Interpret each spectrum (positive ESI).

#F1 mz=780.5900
strong (>30%): 184.0729 [C5H15NO4P+] 388.2914 639.5694 [C43H75O3+ (loss of C2H8NO4P)]
medium (5-30%): 93.0697 [C7H9+] 95.0853 [C7H11+] 262.2526 [C18H32N+] 356.2930 [C24H38NO+] 387.2881 [C25H39O3+] 389.2942 393.2953
Assignment: Composition C45H83NO7P+; not identified further. Class: Glycerophospholipids. Confidence 0.99. tR 50.0 min.

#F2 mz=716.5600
strong (>30%): 378.2872
medium (5-30%): 184.0469 325.2723 [C20H37O3+] 339.2831 364.2564 392.3105 698.6320
weak (<5%): 575.5607
Assignment: Composition C40H79NO7P+; not identified further. Class: Glycerophospholipids. Confidence 0.98. tR 51.0 min.

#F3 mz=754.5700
strong (>30%): 363.2885 [C23H39O3+]
medium (5-30%): 93.0698 [C7H9+] 95.0854 [C7H11+] 107.0854 [C8H11+] 109.1009 [C8H13+] 121.1011 [C9H13+] 184.0730 [C5H15NO4P+] 294.3148 [C20H40N+] 391.3197 [C25H43O3+] 392.2912 [C20H43NO4P+]
Assignment: Composition C43H81NO7P+; not identified further. Class: Glycerophospholipids. Confidence 1.00. tR 51.9 min.

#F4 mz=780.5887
strong (>30%): 389.3044 [C25H41O3+]
medium (5-30%): 93.0698 [C7H9+] 95.0855 [C7H11+] 121.1010 [C9H13+] 184.0730 [C5H15NO4P+] 294.3152 [C20H40N+] 392.2917 [C20H43NO4P+]
weak (<5%): 107.0854 [C8H11+] 119.0854 [C9H11+] 135.1166 [C10H15+]
Assignment: Composition C45H83NO7P+; not identified further. Class: Glycerophospholipids. Confidence 1.00. tR 52.1 min.

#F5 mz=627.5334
strong (>30%): 341.3046 [C21H41O3+]
medium (5-30%): 269.1985 293.1932 311.2293 385.2477 609.5076
Assignment: Best ion formula, uncertain: C41H71O4+. tR 52.7 min.

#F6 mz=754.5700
strong (>30%): 184.0729 [C5H15NO4P+] 363.2885 [C23H39O3+] 392.2914 [C20H43NO4P+]
medium (5-30%): 95.0854 [C7H11+] 120.9659 121.1010 [C9H13+] 146.9814 164.0079 294.3147 [C20H40N+] 391.3189 [C25H43O3+]
Assignment: Composition C43H81NO7P+; not identified further. Class: Glycerophospholipids. Confidence 1.00. tR 53.0 min.

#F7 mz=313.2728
strong (>30%): 313.2732 [C19H37O3+ (precursor)]
medium (5-30%): 95.0854 [C7H11+] 109.1010 [C8H13+] 123.1166 [C9H15+ (loss of C10H22O3)] 257.2470 [C16H33O2+ (loss of C3H4O)]
weak (<5%): 97.1011 [C7H13+] 103.0752 [C5H11O2+] 111.1167 [C8H15+] 137.1323 [C10H17+ (loss of C9H20O3)] 239.2366 [C16H31O+ (loss of C3H6O2)]
Assignment: Composition C19H37O3+; not identified further. Class: Glycerolipids. Confidence 1.00. tR 53.7 min.

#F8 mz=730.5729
strong (>30%): 392.2942 [C27H38NO+]
medium (5-30%): 339.2906 [C24H37N+•] 364.2599 [C18H39NO4P+] 392.9389 712.6219
weak (<5%): 367.3435
Assignment: Composition C41H81NO7P+; not identified further. Class: Glycerophospholipids. Confidence 0.98. tR 53.8 min.

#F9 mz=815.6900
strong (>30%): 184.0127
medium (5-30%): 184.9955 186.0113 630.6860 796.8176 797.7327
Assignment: Unassigned. tR 54.1 min.

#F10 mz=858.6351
strong (>30%): 184.0730 [C5H15NO4P+] 385.2730 [C25H37O3+]
medium (5-30%): 185.0766 376.3929 [C26H50N+] 474.3698 [C26H53NO4P+]
Assignment: Composition C51H89NO7P+; not identified further. Class: Glycerophospholipids. Confidence 0.98. tR 55.9 min.

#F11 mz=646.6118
strong (>30%): 264.2682 [C18H34N+]
medium (5-30%): 252.2681 [C17H34N+] 282.2787 [C18H36NO+]
Assignment: Fragments are those of a ceramide. Mass fits Cer 18:1;O2/24:2, C42H79NO3, as [M+H]+. Double-bond positions are not determined. tR 55.9 min.

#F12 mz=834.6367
strong (>30%): 184.0731 [C5H15NO4P+] 361.2730 [C23H37O3+]
medium (5-30%): 91.0543 [C7H7+] 119.0853 [C9H11+] 129.0545 [C6H9O3+] 133.1010 [C10H13+] 185.0768 203.1793 [C15H23+] 376.3933 [C26H50N+] 474.3704 [C26H53NO4P+]
Assignment: Composition C49H89NO7P+; not identified further. Class: Glycerophospholipids. Confidence 0.93. tR 56.5 min.

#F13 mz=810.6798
strong (>30%): 184.0731 264.2682 [C18H34N+]
medium (5-30%): 252.2682 [C17H34N+] 282.2788 [C18H36NO+] 630.6174 [C42H80NO2+ (loss of C6H12O6)] 632.6328 [C42H82NO2+ (loss of C6H10O6)]
Assignment: Lipid: HexCer 18:1;O2/24:1 (C48H91NO8, [M+H]+). tR 56.9 min.

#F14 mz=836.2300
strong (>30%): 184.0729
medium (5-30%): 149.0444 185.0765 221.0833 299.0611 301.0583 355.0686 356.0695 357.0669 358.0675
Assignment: No annotation. tR 58.0 min.

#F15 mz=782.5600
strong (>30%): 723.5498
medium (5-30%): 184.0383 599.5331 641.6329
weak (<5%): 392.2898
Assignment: Unassigned. tR 58.9 min.

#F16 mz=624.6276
strong (>30%): 284.2944 [C18H38NO+] 606.6174 [C40H80NO2+ (loss of H2O)]
medium (5-30%): 266.2838 [C18H36N+] 268.2993 [C18H38N+] 302.3049 [C18H40NO2+] 340.3568 [C22H46NO+] 588.6067 [C40H78NO+ (loss of 2 H2O)]
Assignment: C40H81NO3, seen as [M+H]+: Cer 40:0;O2. (ceramide). tR 59.1 min.

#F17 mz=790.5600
strong (>30%): 184.0729 [C5H15NO4P+]
medium (5-30%): 185.0766 186.0776 605.5471 [C39H73O4+ (loss of C3H8NO6P)]
Assignment: C42H81NO10P+; most likely C42H80NO10P as [M+H]+. No structure assigned. Class: Glycerophospholipids. Confidence 0.92. tR 59.7 min.

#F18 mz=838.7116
strong (>30%): 292.2995 [C20H38N+]
medium (5-30%): 184.0731 264.2683 [C18H34N+] 280.2995 [C19H38N+] 310.3101 [C20H40NO+] 658.6489 [C44H84NO2+ (loss of C6H12O6)] 660.6653 [C44H86NO2+ (loss of C6H10O6)]
Assignment: C50H96NO8+; most likely C50H95NO8 as [M+H]+. No structure assigned. Class: Sphingolipids. Confidence 0.98. tR 59.8 min.

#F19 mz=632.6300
strong (>30%): 264.2684 [C18H34N+]
medium (5-30%): 252.2683 [C17H34N+] 282.2789 [C18H36NO+]
Assignment: Composition C42H82NO2+; not identified further. Class: Sphingolipids. Confidence 1.00. tR 60.6 min.

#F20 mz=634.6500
strong (>30%): 266.2841 [C18H36N+] 368.3879 [C24H50NO+] 616.6375 [C42H82NO+ (loss of H2O)]
medium (5-30%): 264.2681 [C18H34N+] 265.2714 284.2945 [C18H38NO+]
weak (<5%): 283.2817
Assignment: Composition C42H84NO2+; not identified further. Confidence 1.00. tR 60.9 min.

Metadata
Organism or sample type: Homo sapiens
MS platform: LTQ Orbitrap Velos
Preparation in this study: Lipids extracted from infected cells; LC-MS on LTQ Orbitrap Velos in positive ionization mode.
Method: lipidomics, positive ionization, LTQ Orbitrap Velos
Time: 0 h post-infection
Material: cells
Dose: MOI 5
Strain: 2B4
Treatment: mock infection
Dataset: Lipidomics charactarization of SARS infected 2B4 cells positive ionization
Tags: proteomics
